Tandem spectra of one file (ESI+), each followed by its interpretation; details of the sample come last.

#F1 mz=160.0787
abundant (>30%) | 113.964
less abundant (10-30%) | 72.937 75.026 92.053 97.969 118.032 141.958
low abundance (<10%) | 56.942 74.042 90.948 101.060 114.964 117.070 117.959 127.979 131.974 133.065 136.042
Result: Unassigned. Elutes at 2.6 min.

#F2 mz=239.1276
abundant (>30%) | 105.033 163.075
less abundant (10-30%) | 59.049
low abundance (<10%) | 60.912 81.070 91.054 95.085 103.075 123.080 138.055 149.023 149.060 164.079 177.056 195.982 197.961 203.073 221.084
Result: Ion C13H19O4+, likely [M+H]+ of C13H18O4; structure open. Confidence 0.97. Elutes at 3.4 min.
Peaks: 163.075 = C10H11O2+ (C3H8O2 lost); 149.060 = C9H9O2+ (C4H10O2 lost); 105.033 = C7H5O+ (C6H14O3 lost); 91.054 = C7H7+ (C6H12O4 lost); 59.049 = C3H7O+ (C10H12O3 lost)
Ranked candidates for C13H18O4 [M+H]+: 2-[2-(2-methoxyethoxy)ethoxy]-1-phenylethanone, COCCOCCOCC(=O)c1ccccc1, p=0.14; 1-(2-hydroxypropoxy)propan-2-yl benzoate, CC(O)COCC(C)OC(=O)c1ccccc1, p=0.09; none of these, p=0.77

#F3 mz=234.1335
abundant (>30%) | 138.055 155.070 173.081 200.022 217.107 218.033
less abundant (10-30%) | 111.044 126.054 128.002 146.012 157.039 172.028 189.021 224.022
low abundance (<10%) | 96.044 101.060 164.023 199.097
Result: Ion formula C10H20NO5+; adduct and structure open. Confidence 0.94. Elutes at 3.2 min.
Peaks: 217.107 = C10H17O5+ (NH3 lost); 199.097 = C10H15O4+ (H2O + NH3 lost); 173.081 = C8H13O4+ (C2H7NO lost); 155.070 = C8H11O3+ (C2H9NO2 lost); 138.055 = C7H8NO2+ (C3H12O3 lost); 126.054 = C6H8NO2+ (C4H12O3 lost); 111.044 = C6H7O2+ (C4H13NO3 lost); 101.060 = C5H9O2+ (C5H11NO3 lost); 96.044 = C5H6NO+ (C5H14O4 lost)
Ranked candidates for C10H16O5 [M+NH4]+: Lactone G (AA-DEG), O=C1CCCCC(=O)OCCOCCO1, p=0.10; none of these, p=0.90

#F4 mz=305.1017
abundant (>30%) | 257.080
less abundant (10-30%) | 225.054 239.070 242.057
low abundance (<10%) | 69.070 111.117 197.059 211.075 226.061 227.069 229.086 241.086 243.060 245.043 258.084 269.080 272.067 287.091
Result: Ion C16H17O6+, likely [M+H]+ of C16H16O6; structure open. Confidence 0.95. Elutes at 3.3 min.
Peaks: 269.080 = C16H13O4+ (2 H2O lost); 257.080 = C15H13O4+ (CH4O2 lost); 239.070 = C15H11O3+ (CH6O3 lost); 225.054 = C14H9O3+ (C2H8O3 lost); 211.075 = C14H11O2+ (C2H6O4 lost)

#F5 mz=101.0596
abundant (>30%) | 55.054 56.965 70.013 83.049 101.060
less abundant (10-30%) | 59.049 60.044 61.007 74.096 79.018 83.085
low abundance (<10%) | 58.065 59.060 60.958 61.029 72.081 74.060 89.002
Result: Ion C5H9O2+, likely [M+H]+ of C5H8O2; structure open. Confidence 0.97. Elutes at 2.8 min.
Peaks: 101.060 = C5H9O2+ (precursor); 83.049 = C5H7O+ (H2O lost); 61.029 = C2H5O2+ (C3H4 lost); 59.049 = C3H7O+ (C2H2O lost); 55.054 = C4H7+ (CH2O2 lost)
Ranked candidates for C5H8O2 [M+H]+: Acetylacetone, CC(=O)CC(C)=O, p=0.18; 3,3-Dimethylacrylic acid, CC(C)=CC(=O)O, p=0.06; Glutaraldehyde, O=CCCCC=O, p=0.05; Gamma-Valerolactone, CC1CCC(=O)O1, p=0.05; 4-Oxopentanal, CC(=O)CCC=O, p=0.04; none of these, p=0.62

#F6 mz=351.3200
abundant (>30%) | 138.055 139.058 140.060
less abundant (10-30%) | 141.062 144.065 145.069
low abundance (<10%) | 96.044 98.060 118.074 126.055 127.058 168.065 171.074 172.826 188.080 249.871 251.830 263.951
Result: No confident match or formula. Elutes at 3.0 min.

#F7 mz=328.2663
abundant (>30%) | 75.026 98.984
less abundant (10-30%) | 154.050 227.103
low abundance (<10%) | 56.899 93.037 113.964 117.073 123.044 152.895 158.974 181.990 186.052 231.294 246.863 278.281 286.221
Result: No confident match or formula. Elutes at 2.6 min.

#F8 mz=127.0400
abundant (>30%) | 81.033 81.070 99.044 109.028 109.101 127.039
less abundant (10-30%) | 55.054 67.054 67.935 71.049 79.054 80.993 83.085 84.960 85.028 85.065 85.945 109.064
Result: Ion formula C6H7O3+; adduct and structure open. Confidence 0.92. Elutes at 2.6 min.
Peaks: 127.039 = C6H7O3+ (precursor); 109.028 = C6H5O2+ (H2O lost); 99.044 = C5H7O2+ (CO lost); 85.028 = C4H5O2+ (C2H2O lost); 81.033 = C5H5O+ (CH2O2 lost); 71.049 = C4H7O+ (C2O2 lost); 55.054 = C4H7+ (C2O3 lost)

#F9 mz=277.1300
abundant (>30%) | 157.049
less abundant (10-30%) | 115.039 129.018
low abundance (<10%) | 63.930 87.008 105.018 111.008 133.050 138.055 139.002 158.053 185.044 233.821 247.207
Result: C12H20O7, seen as [M+H]+. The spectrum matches Triethyl citrate, CCOC(=O)CC(O)(CC(=O)OCC)C(=O)OCC (MSI level 2). Compound class: Organic acids and derivatives > Carboxylic acids and derivatives. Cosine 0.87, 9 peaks. Elutes at 3.0 min.
Peaks: 157.049 = C7H9O4+ (C5H12O3 lost); 133.050 = C5H9O4+ (C7H12O3 lost); 129.018 = C5H5O4+ (C7H16O3 lost); 115.039 = C5H7O3+ (C7H14O4 lost); 111.008 = C5H3O3+ (C7H18O4 lost); 105.018 = C3H5O4+ (C9H16O3 lost); 87.008 = C3H3O3+ (C9H18O4 lost)

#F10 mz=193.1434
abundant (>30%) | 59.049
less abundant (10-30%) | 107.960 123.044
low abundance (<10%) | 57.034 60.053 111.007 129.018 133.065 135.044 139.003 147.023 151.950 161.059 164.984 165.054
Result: Ion C9H21O4+, likely [M+H]+ of C9H20O4; structure open. Likely class: Organooxygen compounds. Confidence 0.98. Elutes at 3.4 min.
Peaks: 59.049 = C3H7O+ (C6H14O3 lost)
Ranked candidates for C9H20O4 [M+H]+: 2-[2-(2-hydroxypropoxy)propoxy]propan-1-ol, CC(O)COC(C)COC(C)CO, p=0.11; none of these, p=0.89

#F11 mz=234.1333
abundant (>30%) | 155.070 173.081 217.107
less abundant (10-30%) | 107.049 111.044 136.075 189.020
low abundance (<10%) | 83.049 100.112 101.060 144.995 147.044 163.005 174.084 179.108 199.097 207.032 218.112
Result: Ion formula C10H20NO5+; adduct and structure open. Confidence 1.00. Elutes at 2.6 min.
Peaks: 217.107 = C10H17O5+ (NH3 lost); 199.097 = C10H15O4+ (H2O + NH3 lost); 173.081 = C8H13O4+ (C2H7NO lost); 155.070 = C8H11O3+ (C2H9NO2 lost); 111.044 = C6H7O2+ (C4H13NO3 lost); 107.049 = C7H7O+ (C3H13NO4 lost); 101.060 = C5H9O2+ (C5H11NO3 lost); 83.049 = C5H7O+ (C5H13NO4 lost)

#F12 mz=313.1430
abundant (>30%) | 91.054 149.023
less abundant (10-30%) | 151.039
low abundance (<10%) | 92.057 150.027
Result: Benzyl butyl phthalate, CCCCOC(=O)c1ccccc1C(=O)OCc1ccccc1 or a close isomer (C19H20O4, [M+H]+). Likely class: Benzene and substituted derivatives. Confidence 0.97. Elutes at 3.1 min.
Peaks: 151.039 = C8H7O3+ (C11H14O lost); 149.023 = C8H5O3+ (C11H16O lost); 91.054 = C7H7+
Ranked candidates for C19H20O4 [M+H]+: Benzyl butyl phthalate, CCCCOC(=O)c1ccccc1C(=O)OCc1ccccc1, p=0.48; none of these, p=0.52

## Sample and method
Listed for the study as a whole: Bacteria, Fungi
Acquired on: Q Exactive Plus
Run details: extract: 50% methanol soak; method: reverse phase LC-MS/MS, Q Exactive Plus; material: wood shavings extract
Study: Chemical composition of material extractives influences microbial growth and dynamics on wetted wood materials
